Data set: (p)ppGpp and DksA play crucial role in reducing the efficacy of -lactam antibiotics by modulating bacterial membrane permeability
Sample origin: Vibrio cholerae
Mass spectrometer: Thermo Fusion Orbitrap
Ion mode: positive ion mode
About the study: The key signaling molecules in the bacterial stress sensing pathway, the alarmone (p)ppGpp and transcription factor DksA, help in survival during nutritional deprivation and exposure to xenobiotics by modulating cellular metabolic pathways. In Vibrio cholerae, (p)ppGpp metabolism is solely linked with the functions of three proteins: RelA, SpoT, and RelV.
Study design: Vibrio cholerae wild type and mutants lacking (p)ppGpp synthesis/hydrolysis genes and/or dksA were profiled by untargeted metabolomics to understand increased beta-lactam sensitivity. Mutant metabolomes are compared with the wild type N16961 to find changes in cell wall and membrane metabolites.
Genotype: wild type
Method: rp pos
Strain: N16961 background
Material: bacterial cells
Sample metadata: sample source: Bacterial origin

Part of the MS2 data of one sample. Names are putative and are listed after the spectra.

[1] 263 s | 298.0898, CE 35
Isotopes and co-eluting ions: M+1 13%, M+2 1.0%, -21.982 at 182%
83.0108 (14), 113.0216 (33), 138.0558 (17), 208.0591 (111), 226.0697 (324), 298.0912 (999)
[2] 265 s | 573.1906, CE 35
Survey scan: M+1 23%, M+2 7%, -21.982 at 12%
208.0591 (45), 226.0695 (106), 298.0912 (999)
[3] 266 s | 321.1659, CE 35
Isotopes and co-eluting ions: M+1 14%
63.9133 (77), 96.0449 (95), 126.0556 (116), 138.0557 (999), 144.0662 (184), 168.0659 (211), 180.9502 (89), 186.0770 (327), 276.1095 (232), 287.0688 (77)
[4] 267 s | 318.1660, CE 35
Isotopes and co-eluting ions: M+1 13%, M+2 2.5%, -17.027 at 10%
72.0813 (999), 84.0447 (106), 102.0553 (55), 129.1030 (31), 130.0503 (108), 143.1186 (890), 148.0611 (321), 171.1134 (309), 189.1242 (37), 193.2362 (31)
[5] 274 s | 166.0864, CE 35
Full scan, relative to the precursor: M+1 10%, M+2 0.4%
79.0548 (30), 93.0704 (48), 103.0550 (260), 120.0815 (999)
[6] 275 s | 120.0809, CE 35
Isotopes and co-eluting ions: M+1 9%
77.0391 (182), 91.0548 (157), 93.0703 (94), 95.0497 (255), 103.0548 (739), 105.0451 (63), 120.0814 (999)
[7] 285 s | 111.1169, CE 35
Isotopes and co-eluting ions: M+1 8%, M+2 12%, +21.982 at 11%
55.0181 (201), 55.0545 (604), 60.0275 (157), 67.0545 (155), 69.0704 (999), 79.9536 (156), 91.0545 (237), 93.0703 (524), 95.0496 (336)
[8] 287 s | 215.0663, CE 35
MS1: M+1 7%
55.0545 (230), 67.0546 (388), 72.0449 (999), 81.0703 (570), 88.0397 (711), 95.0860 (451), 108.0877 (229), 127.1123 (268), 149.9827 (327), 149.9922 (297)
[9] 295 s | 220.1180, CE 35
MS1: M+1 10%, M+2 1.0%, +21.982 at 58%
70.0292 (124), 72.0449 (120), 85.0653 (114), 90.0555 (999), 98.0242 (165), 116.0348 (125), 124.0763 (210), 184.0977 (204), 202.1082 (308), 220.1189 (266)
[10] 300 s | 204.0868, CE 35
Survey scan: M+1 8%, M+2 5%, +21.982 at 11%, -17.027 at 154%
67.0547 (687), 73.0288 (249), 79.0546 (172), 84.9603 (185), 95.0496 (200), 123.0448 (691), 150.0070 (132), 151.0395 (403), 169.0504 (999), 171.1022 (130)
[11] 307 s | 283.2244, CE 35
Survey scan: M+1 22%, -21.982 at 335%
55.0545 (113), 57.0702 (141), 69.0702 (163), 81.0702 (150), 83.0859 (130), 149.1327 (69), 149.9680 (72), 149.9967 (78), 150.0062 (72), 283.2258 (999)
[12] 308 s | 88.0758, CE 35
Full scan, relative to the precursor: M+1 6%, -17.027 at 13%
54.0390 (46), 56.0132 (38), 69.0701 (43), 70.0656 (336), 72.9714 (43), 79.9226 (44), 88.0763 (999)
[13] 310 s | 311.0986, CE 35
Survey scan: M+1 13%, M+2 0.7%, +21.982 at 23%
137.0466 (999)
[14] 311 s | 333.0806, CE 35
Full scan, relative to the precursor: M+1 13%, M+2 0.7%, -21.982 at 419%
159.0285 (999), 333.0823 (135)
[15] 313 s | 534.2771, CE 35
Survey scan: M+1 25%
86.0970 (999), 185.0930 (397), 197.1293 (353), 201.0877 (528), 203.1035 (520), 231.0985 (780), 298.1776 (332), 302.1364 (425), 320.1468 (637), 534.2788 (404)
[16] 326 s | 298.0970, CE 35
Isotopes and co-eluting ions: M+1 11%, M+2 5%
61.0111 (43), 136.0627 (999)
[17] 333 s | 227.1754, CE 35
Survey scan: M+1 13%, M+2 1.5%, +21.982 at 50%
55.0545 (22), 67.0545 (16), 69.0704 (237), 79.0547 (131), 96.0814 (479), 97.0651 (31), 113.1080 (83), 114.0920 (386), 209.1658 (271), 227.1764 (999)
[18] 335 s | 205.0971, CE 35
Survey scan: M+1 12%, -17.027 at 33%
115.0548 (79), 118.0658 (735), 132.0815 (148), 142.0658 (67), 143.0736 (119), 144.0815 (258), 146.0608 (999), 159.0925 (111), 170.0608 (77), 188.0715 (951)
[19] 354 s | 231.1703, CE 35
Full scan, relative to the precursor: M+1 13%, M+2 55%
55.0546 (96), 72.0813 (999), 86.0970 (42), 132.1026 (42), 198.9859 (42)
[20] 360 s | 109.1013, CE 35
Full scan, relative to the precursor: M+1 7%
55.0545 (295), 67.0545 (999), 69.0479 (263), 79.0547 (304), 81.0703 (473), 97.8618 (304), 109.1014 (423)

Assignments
1 (298.0898): Ion formula C11H17NNaO7+; adduct and structure open.
Fragment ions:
83.0108 = C2H4NaO2+
113.0216 = C3H6NaO3+
138.0558 = C7H8NO2+
208.0591 = C8H11NNaO4+
226.0697 = C8H13NNaO5+
298.0912 = C11H17NNaO7+ (precursor)
2 (573.1906): Likely formula C11H17NO7 ([2M+Na]+, ion C22H34N2NaO14+). This ion alone may not settle the call.
Fragment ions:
208.0591 = C8H11NNaO4+
226.0695 = C8H13NNaO5+
298.0912 = C11H17NNaO7+
3 (321.1659): Ion formula C13H25N2O7+; adduct and structure open. Class: Organooxygen compounds.
Fragment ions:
96.0449 = C5H6NO+
126.0556 = C6H8NO2+
138.0557 = C7H8NO2+
144.0662 = C6H10NO3+
168.0659 = C8H10NO3+
186.0770 = C8H12NO4+
276.1095 = C11H18NO7+
4 (318.1660): Likely formula C13H23N3O6 ([M+H]+, ion C13H24N3O6+). Class: Polypeptides.
Fragment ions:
72.0813 = C4H10N+
84.0447 = C4H6NO+
102.0553 = C4H8NO2+
130.0503 = C5H8NO3+
143.1186 = C7H15N2O+
148.0611 = C5H10NO4+
171.1134 = C8H15N2O2+
Possible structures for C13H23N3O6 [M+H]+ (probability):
Ala-Val-Glu, CC(N)C(=O)NC(C(=O)NC(CCC(=O)O)C(=O)O)C(C)C 47%
none of these 53%
5 (166.0864): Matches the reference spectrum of Phenylalanine. Formula C9H11NO2, ion [M+H]+, structure NC(Cc1ccccc1)C(=O)O. Class: Organic acids and derivatives > Carboxylic acids and derivatives.
Fragment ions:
79.0548 = C6H7+
93.0704 = C7H9+
103.0550 = C8H7+
120.0815 = C8H10N+
6 (120.0809): Ion formula C8H10N+; adduct and structure open. Possibly formed in the source.
Fragment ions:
77.0391 = C6H5+
91.0548 = C7H7+
93.0703 = C7H9+
103.0548 = C8H7+
120.0814 = C8H10N+ (precursor)
7 (111.1169): Ion formula C8H15+; adduct and structure open.
Fragment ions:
55.0545 = C4H7+
67.0545 = C5H7+
69.0704 = C5H9+
8 (215.0663): Tentative composition C8H11N2O5+.
Fragment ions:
55.0545 = C4H7+
67.0546 = C5H7+
72.0449 = C3H6NO+
81.0703 = C6H9+
88.0397 = C3H6NO2+
95.0860 = C7H11+
9 (220.1180): pantothenic acid, C9H17NO5, [M+H]+, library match (level 2). SMILES CC(C)(CO)C(O)C(=O)NCCC(=O)O. Belongs to Organooxygen compounds.
Fragment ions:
70.0292 = C3H4NO+
72.0449 = C3H6NO+
85.0653 = C5H9O+
90.0555 = C3H8NO2+
98.0242 = C4H4NO2+
116.0348 = C4H6NO3+
124.0763 = C7H10NO+
184.0977 = C9H14NO3+
202.1082 = C9H16NO4+
220.1189 = C9H18NO5+ (precursor)
10 (204.0868): Ion formula C8H14NO5+; adduct and structure open. Possibly formed in the source.
Fragment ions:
67.0547 = C5H7+
73.0288 = C3H5O2+
79.0546 = C6H7+
95.0496 = C6H7O+
123.0448 = C7H7O2+
151.0395 = C8H7O3+
169.0504 = C8H9O4+
11 (283.2244): Likely formula C15H32O3 ([M+Na]+, ion C15H32NaO3+). Class: Organooxygen compounds. This ion alone may not settle the call.
Fragment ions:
55.0545 = C4H7+
57.0702 = C4H9+
69.0702 = C5H9+
81.0702 = C6H9+
83.0859 = C6H11+
149.1327 = C11H17+
283.2258 = C15H32NaO3+ (precursor)
12 (88.0758): Likely formula C4H9NO ([M+H]+, ion C4H10NO+).
Fragment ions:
70.0656 = C4H8N+
88.0763 = C4H10NO+ (precursor)
Possible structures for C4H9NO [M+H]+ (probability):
2-(1-Aziridinyl)ethanol, OCCN1CC1 15%
1-aminocyclobutan-1-ol, NC1(O)CCC1 7%
2-aminobut-3-en-2-ol, C=CC(C)(N)O 4%
none of these 74%
13 (311.0986): Likely formula C12H14N4O6 ([M+H]+, ion C12H15N4O6+). Class: Purine nucleosides.
Fragment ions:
137.0466 = C5H5N4O+
Possible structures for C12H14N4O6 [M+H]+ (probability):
CC(=O)OCC1OC(n2cnc3c(=O)[nH]cnc32)C(O)C1O 28%
none of these 72%
14 (333.0806): Likely formula C12H14N4O6 ([M+Na]+, ion C12H14N4NaO6+).
Fragment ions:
159.0285 = C5H4N4NaO+
333.0823 = C12H14N4NaO6+ (precursor)
15 (534.2771): Likely formula C22H39N5O10 ([M+H]+, ion C22H40N5O10+).
Fragment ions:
86.0970 = C5H12N+
185.0930 = C8H13N2O3+
197.1293 = C10H17N2O2+
201.0877 = C8H13N2O4+
203.1035 = C8H15N2O4+
231.0985 = C9H15N2O5+
298.1776 = C14H24N3O4+
302.1364 = C12H20N3O6+
320.1468 = C12H22N3O7+
534.2788 = C22H40N5O10+ (precursor)
16 (298.0970): [M+H]+, C11H15N5O3S, CSCC1OC(n2cnc3c(N)ncnc32)C(O)C1O, 5'-methylthioadenosine [level 2]. Class: 5-deoxyribonucleosides.
Fragment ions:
61.0111 = C2H5S+
136.0627 = C5H6N5+ protonated adenine
17 (227.1754): Ion formula C12H23N2O2+; adduct and structure open.
Fragment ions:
55.0545 = C4H7+
69.0704 = C5H9+
79.0547 = C6H7+
96.0814 = C6H10N+
97.0651 = C6H9O+
113.1080 = C6H13N2+
114.0920 = C6H12NO+
209.1658 = C12H21N2O+
227.1764 = C12H23N2O2+ (precursor)
18 (205.0971): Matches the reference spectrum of Tryptophan. Formula C11H12N2O2, ion [M+H]+, structure NC(Cc1c[nH]c2ccccc12)C(=O)O. (Indoles and derivatives).
Fragment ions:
115.0548 = C9H7+
118.0658 = C8H8N+
132.0815 = C9H10N+
142.0658 = C10H8N+
143.0736 = C10H9N+•
144.0815 = C10H10N+
146.0608 = C9H8NO+
159.0925 = C10H11N2+ tryptophan immonium
170.0608 = C11H8NO+
188.0715 = C11H10NO2+
19 (231.1703): Likely formula C11H22N2O3 ([M+H]+, ion C11H23N2O3+). Class: Carboxylic acids and derivatives.
Fragment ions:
55.0546 = C4H7+
72.0813 = C4H10N+
86.0970 = C5H12N+
132.1026 = C6H14NO2+
Possible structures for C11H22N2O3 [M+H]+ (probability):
Valylleucine, CC(C)CC(NC(=O)C(N)C(C)C)C(=O)O 8%
ValylIsoleucine, CCC(C)C(NC(=O)C(N)C(C)C)C(=O)O 5%
none of these 87%
20 (109.1013): Ion formula C8H13+; adduct and structure open. Possibly formed in the source.
Fragment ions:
55.0545 = C4H7+
67.0545 = C5H7+
79.0547 = C6H7+
81.0703 = C6H9+
109.1014 = C8H13+ (precursor)
